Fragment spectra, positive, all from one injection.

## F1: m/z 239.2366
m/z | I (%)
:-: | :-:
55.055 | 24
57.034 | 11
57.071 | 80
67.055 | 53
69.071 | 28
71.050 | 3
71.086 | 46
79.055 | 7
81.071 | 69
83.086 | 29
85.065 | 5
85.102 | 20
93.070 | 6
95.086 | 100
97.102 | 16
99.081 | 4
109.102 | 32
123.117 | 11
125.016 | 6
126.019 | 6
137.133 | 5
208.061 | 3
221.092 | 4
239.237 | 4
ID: The ion is C16H31O+. Class: Fatty Acyls. tR 0.2 min.
Peaks:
55.055 C4H7+
57.034 C3H5O+
57.071 C4H9+
67.055 C5H7+
69.071 C5H9+
71.086 C5H11+
79.055 C6H7+
81.071 C6H9+
83.086 C6H11+
85.065 C5H9O+
85.102 C6H13+
93.070 C7H9+
95.086 C7H11+
97.102 C7H13+
109.102 C8H13+
123.117 C9H15+
137.133 C10H17+
239.237 precursor

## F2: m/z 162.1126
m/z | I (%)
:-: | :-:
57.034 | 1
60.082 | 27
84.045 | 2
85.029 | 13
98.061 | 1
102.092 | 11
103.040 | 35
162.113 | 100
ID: The ion is C7H16NO3+. Class: Organonitrogen compounds. tR 0.3 min.
Peaks:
60.082 C3H10N+
84.045 C4H6NO+ loss of C3H10O2
85.029 C4H5O2+ loss of C3H11NO
102.092 C5H12NO+ loss of C2H4O2
103.040 C4H7O3+ loss of C3H9N
162.113 precursor

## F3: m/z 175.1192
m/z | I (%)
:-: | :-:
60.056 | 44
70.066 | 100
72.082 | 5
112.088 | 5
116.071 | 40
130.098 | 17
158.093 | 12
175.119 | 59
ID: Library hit: Arginine; C6H14N4O2; [M+H]+; N=C(N)NCCCC(N)C(=O)O. tR 0.3 min.
Peaks:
70.066 C4H8N+
72.082 C4H10N+
112.088 C5H10N3+ loss of CH5NO2
116.071 C5H10NO2+ loss of CH5N3
130.098 C5H12N3O+ loss of CH3NO
158.093 C6H12N3O2+ loss of NH3
175.119 precursor

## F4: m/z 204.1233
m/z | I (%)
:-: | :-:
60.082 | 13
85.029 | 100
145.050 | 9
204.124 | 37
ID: The ion is C9H18NO4+. Class: Carboxylic acids and derivatives. tR 0.3 min.
Peaks:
60.082 C3H10N+
85.029 C4H5O2+
145.050 C6H9O4+ loss of C3H9N
204.124 precursor

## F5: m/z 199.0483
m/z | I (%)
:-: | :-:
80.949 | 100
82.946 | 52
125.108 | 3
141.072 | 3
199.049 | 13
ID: Unassigned. tR 0.3 min.

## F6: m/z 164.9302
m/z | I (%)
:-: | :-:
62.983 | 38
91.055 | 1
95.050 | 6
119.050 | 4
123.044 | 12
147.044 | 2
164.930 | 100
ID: Unknown. tR 0.3 min.

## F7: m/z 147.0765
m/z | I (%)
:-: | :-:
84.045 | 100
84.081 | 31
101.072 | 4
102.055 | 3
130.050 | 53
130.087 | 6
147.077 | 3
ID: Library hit: Glutamine; C5H10N2O3; [M+H]+; N=C(O)CCC(N)C(=O)O. tR 0.3 min.
Peaks:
84.045 C4H6NO+ loss of CH5NO2
101.072 C4H9N2O+ loss of CH2O2
102.055 C4H8NO2+ loss of CH3NO
130.050 C5H8NO3+ loss of NH3
147.077 precursor

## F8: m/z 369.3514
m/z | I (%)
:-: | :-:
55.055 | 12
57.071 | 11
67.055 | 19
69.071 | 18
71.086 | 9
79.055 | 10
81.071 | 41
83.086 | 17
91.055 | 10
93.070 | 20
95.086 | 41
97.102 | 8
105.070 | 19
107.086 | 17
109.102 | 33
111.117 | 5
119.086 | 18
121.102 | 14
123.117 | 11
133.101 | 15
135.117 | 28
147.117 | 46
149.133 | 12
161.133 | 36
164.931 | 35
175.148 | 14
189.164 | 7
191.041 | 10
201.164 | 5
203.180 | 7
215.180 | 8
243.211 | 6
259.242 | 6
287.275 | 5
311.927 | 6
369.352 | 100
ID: The ion is C27H45+. Class: Steroids and steroid derivatives. tR 0.4 min.
Peaks:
55.055 C4H7+
57.071 C4H9+
67.055 C5H7+
69.071 C5H9+
71.086 C5H11+
79.055 C6H7+
81.071 C6H9+
83.086 C6H11+
91.055 C7H7+
93.070 C7H9+
95.086 C7H11+
97.102 C7H13+
105.070 C8H9+
107.086 C8H11+
109.102 C8H13+
111.117 C8H15+
119.086 C9H11+
121.102 C9H13+
123.117 C9H15+
133.101 C10H13+
135.117 C10H15+
147.117 C11H15+
149.133 C11H17+
161.133 C12H17+
175.148 C13H19+
189.164 C14H21+
201.164 C15H21+
203.180 C15H23+
215.180 C16H23+
243.211 C18H27+
287.275 C21H35+ loss of C6H10
369.352 precursor

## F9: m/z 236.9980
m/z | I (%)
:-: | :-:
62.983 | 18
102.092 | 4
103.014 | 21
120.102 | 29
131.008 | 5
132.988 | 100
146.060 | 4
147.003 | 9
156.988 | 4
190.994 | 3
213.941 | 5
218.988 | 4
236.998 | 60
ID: Not annotated. tR 0.4 min.

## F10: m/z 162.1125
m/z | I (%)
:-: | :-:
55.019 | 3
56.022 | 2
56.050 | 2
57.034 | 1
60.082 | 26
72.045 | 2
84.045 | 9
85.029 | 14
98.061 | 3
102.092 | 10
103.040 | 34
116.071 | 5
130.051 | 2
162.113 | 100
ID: The ion is C7H16NO3+. Class: Organonitrogen compounds. tR 0.4 min.
Peaks:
55.019 C3H3O+
56.050 C3H6N+
57.034 C3H5O+
60.082 C3H10N+
72.045 C3H6NO+ loss of C4H10O2
84.045 C4H6NO+ loss of C3H10O2
85.029 C4H5O2+ loss of C3H11NO
98.061 C5H8NO+ loss of C2H8O2
102.092 C5H12NO+ loss of C2H4O2
103.040 C4H7O3+ loss of C3H9N
116.071 C5H10NO2+ loss of C2H6O
162.113 precursor

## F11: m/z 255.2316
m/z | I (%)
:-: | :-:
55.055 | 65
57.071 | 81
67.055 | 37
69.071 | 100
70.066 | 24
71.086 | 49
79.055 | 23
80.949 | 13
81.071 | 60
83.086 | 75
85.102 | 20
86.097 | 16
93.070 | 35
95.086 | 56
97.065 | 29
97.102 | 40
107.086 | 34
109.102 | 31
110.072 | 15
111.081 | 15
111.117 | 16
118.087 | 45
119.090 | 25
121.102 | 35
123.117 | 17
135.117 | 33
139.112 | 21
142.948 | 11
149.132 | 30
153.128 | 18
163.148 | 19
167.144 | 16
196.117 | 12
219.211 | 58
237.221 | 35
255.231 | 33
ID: 16-hydroxypalmitic acid, C16H32O3, [M+H-H2O]+, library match (level 2). SMILES O=C(O)CCCCCCCCCCCCCCCO Branching and double-bond position are not determined by this spectrum. Compound class: Lipids and lipid-like molecules > Fatty Acyls. tR 0.5 min.
Peaks:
55.055 C4H7+
57.071 C4H9+
67.055 C5H7+
69.071 C5H9+
71.086 C5H11+
79.055 C6H7+
81.071 C6H9+
83.086 C6H11+
85.102 C6H13+
93.070 C7H9+
95.086 C7H11+
97.065 C6H9O+
97.102 C7H13+
107.086 C8H11+
109.102 C8H13+
111.081 C7H11O+
111.117 C8H15+
121.102 C9H13+
123.117 C9H15+
135.117 C10H15+
139.112 C9H15O+
153.128 C10H17O+
167.144 C11H19O+ loss of C5H12O
219.211 C16H27+ loss of 2 H2O
237.221 C16H29O+ loss of H2O
255.231 precursor

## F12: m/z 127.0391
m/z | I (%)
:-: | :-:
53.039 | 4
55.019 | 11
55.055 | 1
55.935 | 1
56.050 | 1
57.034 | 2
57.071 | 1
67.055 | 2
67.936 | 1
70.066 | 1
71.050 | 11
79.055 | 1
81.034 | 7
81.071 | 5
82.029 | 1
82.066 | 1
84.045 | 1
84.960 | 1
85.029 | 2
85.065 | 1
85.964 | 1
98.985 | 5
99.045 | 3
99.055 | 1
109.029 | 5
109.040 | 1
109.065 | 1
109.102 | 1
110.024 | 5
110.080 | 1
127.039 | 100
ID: The ion is C6H7O3+. tR 0.5 min.
Peaks:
53.039 C4H5+ loss of C2H2O3
55.019 C3H3O+ loss of C3H4O2
55.055 C4H7+ loss of C2O3
57.034 C3H5O+ loss of C3H2O2
71.050 C4H7O+ loss of C2O2
81.034 C5H5O+ loss of CH2O2
85.029 C4H5O2+ loss of C2H2O
99.045 C5H7O2+ loss of CO
109.029 C6H5O2+ loss of H2O
127.039 precursor

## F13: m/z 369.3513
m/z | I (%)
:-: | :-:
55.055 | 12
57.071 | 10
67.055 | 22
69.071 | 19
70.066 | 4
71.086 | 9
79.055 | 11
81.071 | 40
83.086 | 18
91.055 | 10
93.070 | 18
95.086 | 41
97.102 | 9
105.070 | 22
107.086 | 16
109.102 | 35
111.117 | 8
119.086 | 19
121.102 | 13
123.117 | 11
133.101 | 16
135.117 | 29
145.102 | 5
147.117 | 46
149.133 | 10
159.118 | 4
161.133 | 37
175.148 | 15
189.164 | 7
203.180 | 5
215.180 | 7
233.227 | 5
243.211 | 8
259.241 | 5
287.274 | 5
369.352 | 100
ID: The ion is C27H45+. Class: Steroids and steroid derivatives. tR 0.6 min.
Peaks:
55.055 C4H7+
57.071 C4H9+
67.055 C5H7+
69.071 C5H9+
71.086 C5H11+
79.055 C6H7+
81.071 C6H9+
83.086 C6H11+
91.055 C7H7+
93.070 C7H9+
95.086 C7H11+
97.102 C7H13+
105.070 C8H9+
107.086 C8H11+
109.102 C8H13+
111.117 C8H15+
119.086 C9H11+
121.102 C9H13+
123.117 C9H15+
133.101 C10H13+
135.117 C10H15+
145.102 C11H13+
147.117 C11H15+
149.133 C11H17+
159.118 C12H15+
161.133 C12H17+
175.148 C13H19+
203.180 C15H23+
215.180 C16H23+
233.227 C17H29+
243.211 C18H27+
287.274 C21H35+ loss of C6H10
369.352 precursor

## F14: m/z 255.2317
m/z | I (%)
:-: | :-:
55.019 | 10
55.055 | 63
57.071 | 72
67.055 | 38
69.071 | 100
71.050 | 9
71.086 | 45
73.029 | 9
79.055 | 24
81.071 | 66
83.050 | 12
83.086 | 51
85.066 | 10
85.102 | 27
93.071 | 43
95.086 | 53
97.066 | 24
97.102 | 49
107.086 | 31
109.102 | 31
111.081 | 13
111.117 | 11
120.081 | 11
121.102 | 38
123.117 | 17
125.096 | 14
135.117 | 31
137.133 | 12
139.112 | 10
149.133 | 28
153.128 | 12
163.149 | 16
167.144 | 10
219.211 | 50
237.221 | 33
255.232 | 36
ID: [M+H-H2O]+, C16H32O3, O=C(O)CCCCCCCCCCCCCCCO, 16-hydroxypalmitic acid [level 2] Shorthand FA 16:0;O. Chain, branch and double-bond positions are not determined. (Lipids and lipid-like molecules > Fatty Acyls). tR 0.7 min.
Peaks:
55.019 C3H3O+
55.055 C4H7+
57.071 C4H9+
67.055 C5H7+
69.071 C5H9+
71.050 C4H7O+
71.086 C5H11+
79.055 C6H7+
81.071 C6H9+
83.050 C5H7O+
83.086 C6H11+
85.066 C5H9O+
85.102 C6H13+
93.071 C7H9+
95.086 C7H11+
97.066 C6H9O+
97.102 C7H13+
107.086 C8H11+
109.102 C8H13+
111.081 C7H11O+
111.117 C8H15+
121.102 C9H13+
123.117 C9H15+
125.096 C8H13O+
135.117 C10H15+
137.133 C10H17+
139.112 C9H15O+
153.128 C10H17O+
167.144 C11H19O+ loss of C5H12O
219.211 C16H27+ loss of 2 H2O
237.221 C16H29O+ loss of H2O
255.232 precursor

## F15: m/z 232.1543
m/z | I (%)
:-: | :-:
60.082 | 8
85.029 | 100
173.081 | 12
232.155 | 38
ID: C11H22NO4, seen as [M]+: CAR 4:0. (acylcarnitine). tR 0.8 min.
Peaks:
60.082 C3H10N+
85.029 C4H5O2+
173.081 C8H13O4+ loss of C3H9N
232.155 precursor

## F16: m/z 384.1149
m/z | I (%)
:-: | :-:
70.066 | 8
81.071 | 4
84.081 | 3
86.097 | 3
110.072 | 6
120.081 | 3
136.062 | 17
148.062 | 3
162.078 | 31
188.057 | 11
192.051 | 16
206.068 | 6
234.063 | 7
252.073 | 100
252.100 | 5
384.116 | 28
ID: [M+H]+, C14H17N5O8, c1nc2c(NC(CC(=O)O)C(=O)O)ncnc2n1C1OC(CO)C(O)C1O, S-N6-succinyladenosine [level 2]. tR 0.8 min.
Peaks:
136.062 C5H6N5+ protonated adenine
162.078 C7H8N5+
188.057 C8H6N5O+
192.051 C6H10NO6+
206.068 C8H8N5O2+
234.063 C9H8N5O3+
384.116 precursor

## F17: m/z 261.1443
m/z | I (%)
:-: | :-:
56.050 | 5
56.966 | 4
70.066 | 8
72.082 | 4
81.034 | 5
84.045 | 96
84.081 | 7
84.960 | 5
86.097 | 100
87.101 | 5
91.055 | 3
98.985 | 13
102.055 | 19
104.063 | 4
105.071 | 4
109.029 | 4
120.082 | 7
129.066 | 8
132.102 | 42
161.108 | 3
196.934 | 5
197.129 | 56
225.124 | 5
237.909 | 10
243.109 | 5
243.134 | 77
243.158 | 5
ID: C11H21N2O5+; most likely C11H20N2O5 as [M+H]+. No structure assigned. Class: Carboxylic acids and derivatives. tR 0.8 min.
Peaks:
56.050 C3H6N+
70.066 C4H8N+
81.034 C5H5O+
84.045 C4H6NO+
84.081 C5H10N+
86.097 C5H12N+
102.055 C4H8NO2+
105.071 C8H9+
120.082 C8H10N+
129.066 C5H9N2O2+
132.102 C6H14NO2+
197.129 C10H17N2O2+ loss of CH2O2 + H2O
225.124 C11H17N2O3+ loss of 2 H2O
243.134 C11H19N2O4+ loss of H2O
Candidates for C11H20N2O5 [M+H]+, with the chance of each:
glutamylisoleucine, CCC(C)C(NC(=O)C(N)CCC(=O)O)C(=O)O (0.43)
Glu-Leu, CC(C)CC(NC(=O)C(N)CCC(=O)O)C(=O)O (0.03)
gamma-Glu-Ile, CCC(C)C(NC(=O)CCC(N)C(=O)O)C(=O)O (0.03)
not listed (0.51)

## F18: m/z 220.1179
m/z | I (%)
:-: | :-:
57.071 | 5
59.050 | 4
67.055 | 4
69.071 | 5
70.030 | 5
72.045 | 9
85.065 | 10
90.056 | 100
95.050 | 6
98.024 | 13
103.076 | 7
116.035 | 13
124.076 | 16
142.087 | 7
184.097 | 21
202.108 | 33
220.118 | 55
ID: Neutral formula C9H17NO5 ([M+H]+); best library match pantothenic acid, SMILES CC(C)(CO)C(O)C(=O)NCCC(=O)O. tR 0.8 min.
Peaks:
57.071 C4H9+
59.050 C3H7O+
67.055 C5H7+
69.071 C5H9+
70.030 C3H4NO+
72.045 C3H6NO+
85.065 C5H9O+
90.056 C3H8NO2+
95.050 C6H7O+
98.024 C4H4NO2+
103.076 C5H11O2+
116.035 C4H6NO3+
124.076 C7H10NO+ loss of C2H8O4
142.087 C7H12NO2+ loss of C2H6O3
184.097 C9H14NO3+ loss of 2 H2O
202.108 C9H16NO4+ loss of H2O
220.118 precursor

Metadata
Species: Mus musculus
MS platform: Q Exactive Plus
Preparation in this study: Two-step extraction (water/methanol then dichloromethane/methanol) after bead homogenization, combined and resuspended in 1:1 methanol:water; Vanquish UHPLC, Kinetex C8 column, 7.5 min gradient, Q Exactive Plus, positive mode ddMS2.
This injection: method: C8 reverse phase, positive polarity, ddMS2, Q Exactive Plus; material: lung tissue; treatment: influenza A virus infection; health: influenza; extract: methanol-water then dichloromethane-methanol; latitude and longitude as deposited: 35.19 N, 97.44 W
Study: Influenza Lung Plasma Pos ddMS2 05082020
